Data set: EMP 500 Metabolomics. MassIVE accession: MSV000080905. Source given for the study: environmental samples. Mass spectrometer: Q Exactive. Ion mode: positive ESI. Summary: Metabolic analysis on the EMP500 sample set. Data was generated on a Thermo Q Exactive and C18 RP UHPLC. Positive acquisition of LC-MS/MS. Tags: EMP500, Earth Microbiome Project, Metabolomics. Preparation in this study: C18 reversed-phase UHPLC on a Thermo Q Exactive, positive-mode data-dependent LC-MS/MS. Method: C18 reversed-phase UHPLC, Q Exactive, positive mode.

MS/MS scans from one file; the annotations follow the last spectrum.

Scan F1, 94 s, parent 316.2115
62.060   7 (C2H8NO+)
70.065   4 (C4H8N+)
72.081   4
81.070   6 (C6H9+)
84.081   4 (C5H10N+)
86.096   6 (C5H12N+)
102.091   100 (C5H12NO+)
103.094   2
115.039   3
116.070   6 (C5H10NO2+)
123.117   23 (C9H15+)
128.107   4
173.128   3
316.211   41 (C16H30NO5+ (precursor))
Scan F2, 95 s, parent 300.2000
70.065   15
72.081   7
74.060   2
84.044   7
84.081   4
86.097   28
87.044   8 (C4H7O2+)
89.060   100 (C4H9O2+)
91.054   17 (C7H7+)
102.055   2
107.070   2
110.071   6
113.964   5
116.071   33
133.086   53 (C6H13O3+)
157.134   11
165.000   88
166.979   5
177.112   17
183.010   4
185.129   2
192.995   16
195.123   2
206.026   4
208.005   5
216.011   5
239.149   5 (C10H23O6+)
283.174   41 (C12H27O7+)
Scan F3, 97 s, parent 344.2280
70.065   24
72.081   23
74.060   6
84.044   7
84.081   9
86.096   52
87.044   5 (C4H7O2+)
89.060   100 (C4H9O2+)
104.070   4
110.071   4
113.071   8
116.070   10
127.086   4
129.102   11
133.086   60 (C6H13O3+)
141.102   5
143.118   10
173.092   4
177.112   15 (C8H17O4+)
186.124   21
200.139   4
201.123   4
214.119   5
228.135   6
313.177   3
326.161   5
326.196   4
327.201   26 (C14H31O8+)
Scan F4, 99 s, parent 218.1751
69.070   2
87.044   17 (C4H7O2+)
95.086   3
100.076   2
114.091   3
156.138   100 (C9H18NO+)
157.142   6
172.953   5
194.944   3
200.164   4
218.174   3 (C11H24NO3+ (precursor))
Scan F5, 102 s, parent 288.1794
57.034   4 (C3H5O+)
70.066   5 (C4H8N+)
72.081   25 (C4H10N+)
74.060   4 (C3H8NO+)
84.044   6 (C4H6NO+)
86.097   11 (C5H12N+)
96.044   4 (C5H6NO+)
98.060   5 (C5H8NO+)
110.071   3
116.071   4 (C5H10NO2+)
129.102   7
132.065   9 (C5H10NO3+)
132.102   4 (C6H14NO2+)
138.128   3 (C9H16N+)
157.097   3
158.081   5 (C7H12NO3+)
166.123   10 (C10H16NO+)
170.081   6 (C8H12NO3+)
184.133   8 (C10H18NO2+)
186.076   4 (C8H12NO4+)
188.092   61 (C8H14NO4+)
189.123   6
208.883   4
226.144   4 (C12H20NO3+)
226.894   5
237.908   4
270.170   52 (C14H24NO4+)
288.179   100 (C14H26NO5+ (precursor))
Scan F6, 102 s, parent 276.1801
56.050   4
69.070   25 (C5H9+)
70.065   4
71.086   10 (C5H11+)
82.065   4
86.060   12 (C4H8NO+)
86.097   5 (C5H12N+)
94.065   9 (C6H8N+)
99.080   7 (C6H11O+)
104.071   27 (C4H10NO2+)
109.101   5 (C8H13+)
112.076   12 (C6H10NO+)
114.055   5 (C5H8NO2+)
122.081   42 (C4H12NO3+)
124.076   4 (C7H10NO+)
134.081   14 (C5H12NO3+)
137.096   11 (C9H13O+)
142.086   14 (C7H12NO2+)
144.065   22 (C6H10NO3+)
146.081   16 (C6H12NO3+)
160.097   33 (C7H14NO3+)
162.076   18 (C6H12NO4+)
180.138   4 (C11H18NO+)
253.880   4
258.135   4
258.170   100 (C13H24NO4+)
259.173   7
276.180   26 (C13H26NO5+ (precursor))
Scan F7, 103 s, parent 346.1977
55.055   5 (C4H7+)
70.065   4
72.081   100 (C4H10N+)
84.081   2
86.096   34 (C5H12N+)
88.039   4 (C3H6NO2+)
132.102   19 (C6H14NO2+)
141.102   3
142.086   3
143.118   4
166.086   2
169.097   19 (C8H13N2O2+)
183.113   4 (C9H15N2O2+)
187.108   42 (C8H15N2O3+)
201.123   20 (C9H17N2O3+)
212.092   4
215.103   36 (C9H15N2O4+)
216.107   2
229.118   8 (C10H17N2O4+)
233.113   3
247.129   25 (C10H19N2O5+)
Scan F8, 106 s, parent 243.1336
84.044   68 (C4H6NO+)
86.096   100 (C5H12N+)
113.071   2
129.066   7 (C5H9N2O2+)
132.102   71 (C6H14NO2+)
141.066   7 (C6H9N2O2+)
197.128   55 (C10H17N2O2+)
198.133   2
225.124   3
243.134   12 (C11H19N2O4+ (precursor))
Scan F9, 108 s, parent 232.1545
56.050   11 (C3H6N+)
69.070   3
70.065   3
72.045   3
72.081   4
73.065   49 (C4H9O+)
84.045   3
86.060   9 (C4H8NO+)
86.096   16 (C5H12N+)
87.044   3
95.086   4 (C7H11+)
99.044   3
100.112   11 (C6H14N+)
101.115   4
104.070   9 (C4H10NO2+)
105.115   3
116.071   100 (C5H10NO2+)
118.050   27 (C4H8NO3+)
146.081   28 (C6H12NO3+)
160.097   5 (C7H14NO3+)
170.117   41 (C9H16NO2+)
176.938   4
200.128   23 (C10H18NO3+)
204.159   38 (C10H22NO3+)
208.956   4
214.145   5
215.090   3
232.154   91 (C11H22NO4+ (precursor))
Scan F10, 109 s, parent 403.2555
70.065   8 (C4H8N+)
72.081   10 (C4H10N+)
84.045   3
84.081   3
86.096   100 (C5H12N+)
87.044   3
87.100   3
89.060   3
103.039   3
104.071   2
110.071   5 (C5H8N3+)
116.071   6 (C5H10NO2+)
120.066   2
120.081   4 (C8H10N+)
129.102   10 (C6H13N2O+)
130.050   3
132.066   3
132.102   3
143.118   24 (C7H15N2O+)
148.097   3
171.113   12 (C8H15N2O2+)
173.128   21 (C8H17N2O2+)
201.123   12 (C9H17N2O3+)
203.139   10 (C9H19N2O3+)
215.139   7 (C10H19N2O3+)
233.149   12 (C10H21N2O4+)
239.175   3
247.129   4 (C10H19N2O5+)
Scan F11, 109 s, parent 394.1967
55.055   3 (C4H7+)
70.065   13 (C4H8N+)
72.081   69 (C4H10N+ valine immonium)
74.061   3 (C3H8NO+)
84.044   17 (C4H6NO+)
84.081   3 (C5H10N+)
86.096   24 (C5H12N+)
102.055   18 (C4H8NO2+ (*C(N)CCC(=O)O))
110.072   5 (C5H8N3+)
116.071   3 (C5H10NO2+)
117.102   6
118.087   3
120.081   85 (C8H10N+ phenylalanine immonium)
121.085   3
129.102   6 (C6H13N2O+)
138.091   9 (C8H12NO+)
156.102   10 (C8H14NO2+)
166.086   100 (C9H12NO2+ (*NC(Cc1ccccc1)C(=O)O))
167.091   4
183.113   80 (C9H15N2O2+)
184.117   4
201.123   87 (C9H17N2O3+ (*C(NC(=O)C(N)CCC(=O)O)C(C)C))
202.127   4
211.108   19 (C10H15N2O3+)
228.135   5
229.118   19 (C10H17N2O4+ (*C(=O)C(NC(=O)C(N)CCC(=O)O)C(C)C))
265.155   3 (C14H21N2O3+ (*NC(C(=O)NC(Cc1ccccc1)C(=O)O)C(C)C))
Scan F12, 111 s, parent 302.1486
70.065   23
72.081   4
74.060   8
84.960   3
86.096   7
89.060   2
110.071   2
114.055   21
116.071   23
120.081   3
125.071   3
130.065   12
132.081   20 (C9H10N+)
144.081   16 (C10H10N+)
159.092   100 (C10H11N2+)
160.095   6
170.060   25 (C11H8NO+)
171.076   7
172.076   6
256.883   5
257.129   5 (C15H17N2O2+)
284.149   3
285.123   51 (C16H17N2O3+)
286.126   5
Scan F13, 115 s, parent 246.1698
56.050   30 (C3H6N+)
72.081   3
86.096   15 (C5H12N+)
95.086   3
104.071   44 (C4H10NO2+)
124.087   3
132.102   4 (C6H14NO2+)
142.123   3
165.091   4 (C10H13O2+)
168.139   3
170.118   18 (C9H16NO2+)
198.149   39 (C11H20NO2+)
211.096   3
228.159   100 (C12H22NO3+)
229.163   5
240.910   3
246.170   29 (C12H24NO4+ (precursor))
Scan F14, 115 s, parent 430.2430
70.065   17 (C4H8N+)
72.081   17 (C4H10N+)
84.044   6 (C4H6NO+)
84.081   6 (C5H10N+)
86.096   38 (C5H12N+)
87.044   7 (C4H7O2+)
89.060   5 (C4H9O2+)
98.060   7 (C5H8NO+)
104.071   4 (C4H10NO2+)
110.071   4
116.071   12 (C5H10NO2+)
120.081   4 (C8H10N+)
123.117   5 (C9H15+)
128.071   15 (C6H10NO2+)
129.102   8
132.065   4
134.081   6 (C5H12NO3+)
146.081   100 (C6H12NO3+)
157.076   5
173.129   5
185.071   5
189.128   7 (C13H17O+)
201.124   5
212.092   9 (C10H14NO4+)
334.201   18 (C19H28NO4+)
394.223   18 (C21H32NO6+)
412.235   4
430.246   6 (C21H36NO8+ (precursor))
Scan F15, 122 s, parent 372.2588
59.050   6 (C3H7O+)
70.065   8
72.081   4
73.029   16 (C3H5O2+)
84.081   4
86.096   12
87.044   5 (C4H7O2+)
89.060   100 (C4H9O2+)
90.063   5
103.075   3
110.071   2
116.071   7
120.081   4
125.000   3
129.102   3
133.086   57 (C6H13O3+)
134.089   3
147.102   5 (C7H15O3+)
177.112   11 (C8H17O4+)
191.127   2
200.144   8 (C14H18N+)
218.154   31
219.157   3
327.202   7 (C14H31O8+)
355.233   4
Scan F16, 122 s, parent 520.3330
70.065   8
72.081   3
84.081   2
86.096   5
87.044   9 (C4H7O2+)
89.060   100 (C4H9O2+)
107.070   2
129.102   2
131.070   4
133.086   61 (C6H13O3+)
134.089   2
169.134   3
177.112   19 (C8H17O4+)
221.139   2
447.346   2
503.306   6 (C22H47O12+)
Scan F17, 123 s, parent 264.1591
71.086   8 (C5H11+)
72.081   3
84.960   3
86.096   5 (C5H12N+)
87.044   12 (C4H7O2+)
100.112   100 (C6H14N+)
101.115   4
104.070   3
122.081   5 (C4H12NO3+)
131.049   5 (C9H7O+)
264.159   67 (C15H22NO3+ (precursor))
Scan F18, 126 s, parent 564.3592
70.065   7
72.081   4
84.044   3
84.081   3
86.096   20
87.044   11 (C4H7O2+)
89.060   100 (C4H9O2+)
90.063   2
107.070   3
110.071   2
120.081   3
129.102   2
131.070   3
133.086   59 (C6H13O3+)
177.112   16 (C8H17O4+)
201.124   2
221.139   3
447.347   3
547.338   3
Scan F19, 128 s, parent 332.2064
56.050   5 (C3H6N+)
71.049   31 (C4H7O+)
79.054   11 (C6H7+)
81.070   3 (C6H9+)
86.096   2
91.054   7 (C7H7+)
93.070   54 (C7H9+)
104.071   53 (C4H10NO2+)
107.085   42 (C8H11+)
109.065   2
111.080   14 (C7H11O+)
117.070   6 (C9H9+)
125.096   8 (C8H13O+)
127.076   2
130.087   4 (C6H12NO2+)
132.065   8 (C5H10NO3+)
135.080   73 (C9H11O+)
136.084   3
137.045   2
148.097   18 (C6H14NO3+)
149.059   3 (C9H9O2+)
153.091   52 (C9H13O2+)
167.107   9 (C10H15O2+)
171.101   3
185.118   5 (C10H17O3+)
300.180   18 (C15H26NO5+)
314.195   2
332.206   100 (C16H30NO6+ (precursor))
Scan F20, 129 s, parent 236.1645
71.086   3
100.112   100 (C6H14N+)
101.116   3
176.070   2
208.188   4
236.164   53 (C14H22NO2+ (precursor))

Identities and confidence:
F1 (316.2115): Ion C16H30NO5+, likely [M+H]+ of C16H29NO5; structure open. Likely class: Fatty Acyls.
Ranked candidates for C16H29NO5 [M+H]+: 10% COC(=O)CCC(=O)OCCN1C(C)(C)CC(O)CC1(C)C; 4% CC1(C)CC(OC(=O)CCCC(=O)O)CC(C)(C)N1CCO (in silico); 4% COC(=O)CCC(=O)OC1CC(C)(C)N(CCO)C(C)(C)C1 (in silico); 82% not listed
F2 (300.2000): Composition C12H30NO7+; not identified further. Likely class: Organooxygen compounds. (p = 1.00)
F3 (344.2280): Composition C14H34NO8+; not identified further. Likely class: Organooxygen compounds. (p = 1.00)
F4 (218.1751): Ion C11H24NO3+, likely [M+H]+ of C11H23NO3; structure open.
Ranked candidates for C11H23NO3 [M+H]+: 17% N-[2-(2-hydroxyethoxy)ethyl]heptanamide, CCCCCCC(=O)NCCOCCO; 83% not listed
F5 (288.1794): Composition C14H26NO5+; not identified further.
F6 (276.1801): Ion C13H26NO5+, likely [M+H]+ of C13H25NO5; structure open.
F7 (346.1977): Ion C15H28N3O6+, likely [M+H]+ of C15H27N3O6; structure open. Likely class: Polypeptides.
Ranked candidates for C15H27N3O6 [M+H]+: 9% Val-Asp-Ile, CCC(C)C(NC(=O)C(CC(=O)O)NC(=O)C(N)C(C)C)C(=O)O; 7% Val-Asp-Leu, CC(C)CC(NC(=O)C(CC(=O)O)NC(=O)C(N)C(C)C)C(=O)O; 84% not listed
F8 (243.1336): Ion C11H19N2O4+, likely [M+H]+ of C11H18N2O4; structure open. Likely class: Carboxylic acids and derivatives.
Ranked candidates for C11H18N2O4 [M+H]+: 4% 3-(5-butan-2-yl-3,6-dioxopiperazin-2-yl)propanoic acid, CCC(C)C1NC(=O)C(CCC(=O)O)NC1=O; 4% PyroglutamylIsoleucine, CCC(C)C(NC(=O)C1CCC(=O)N1)C(=O)O; 4% Pyroglutamylleucine, CC(C)CC(NC(=O)C1CCC(=O)N1)C(=O)O; 88% not listed
F9 (232.1545): Ion formula probably C11H22NO4+. Likely class: Carboxylic acids and derivatives.
F10 (403.2555): Ion C18H35N4O6+, likely [M+H]+ of C18H34N4O6; structure open. Likely class: Polypeptides.
F11 (394.1967): [M+H]+, C19H27N3O6, CC(C)C(NC(=O)C(N)CCC(=O)O)C(=O)NC(Cc1ccccc1)C(=O)O, Glu-Val-Phe [level 2]. (Polypeptides)
F12 (302.1486): Formula C16H19N3O3, ion [M+H]+. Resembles trp-pro (NC(Cc1c[nH]c2ccccc12)C(=O)N1CCCC1C(=O)O) but not peak for peak; possibly an isomer. Belongs to Organic acids and derivatives / Carboxylic acids and derivatives.
F13 (246.1698): Ion formula probably C12H24NO4+.
F14 (430.2430): Level 4: C21H36NO8+.
F15 (372.2588): Ion C16H38NO8+, likely [M+NH4]+ of C16H34O8; structure open. Likely class: Organooxygen compounds.
Ranked candidates for C16H34O8 [M+NH4]+: 8% COCCOCCOCCOCCOCCOCCOCCOC; 6% CC(O)COC(C)COCCOCCOCCOCCOCCO (in silico); 4% OCCCOCCOCCOCCOCCOCCOCCCO; 82% not listed
F16 (520.3330): Composition C22H50NO12+; not identified further. Likely class: Organooxygen compounds.
F17 (264.1591): Ion formula probably C15H22NO3+. (p = 0.89)
F18 (564.3592): Composition C24H54NO13+; not identified further. Likely class: Organooxygen compounds.
F19 (332.2064): Ion formula probably C16H30NO6+.
F20 (236.1645): Ion C14H22NO2+, likely [M+H]+ of C14H21NO2; structure open. Likely class: Carboxylic acids and derivatives.
Ranked candidates for C14H21NO2 [M+H]+: 12% 3-(3-methylbutylamino)-2-phenylpropanoic acid, CC(C)CCNCC(C(=O)O)c1ccccc1; 4% 3-(2-methylbutylamino)-2-phenylpropanoic acid, CCC(C)CNCC(C(=O)O)c1ccccc1; 3% 3-(pentylamino)-2-phenylpropanoic acid, CCCCCNCC(C(=O)O)c1ccccc1; 81% not listed
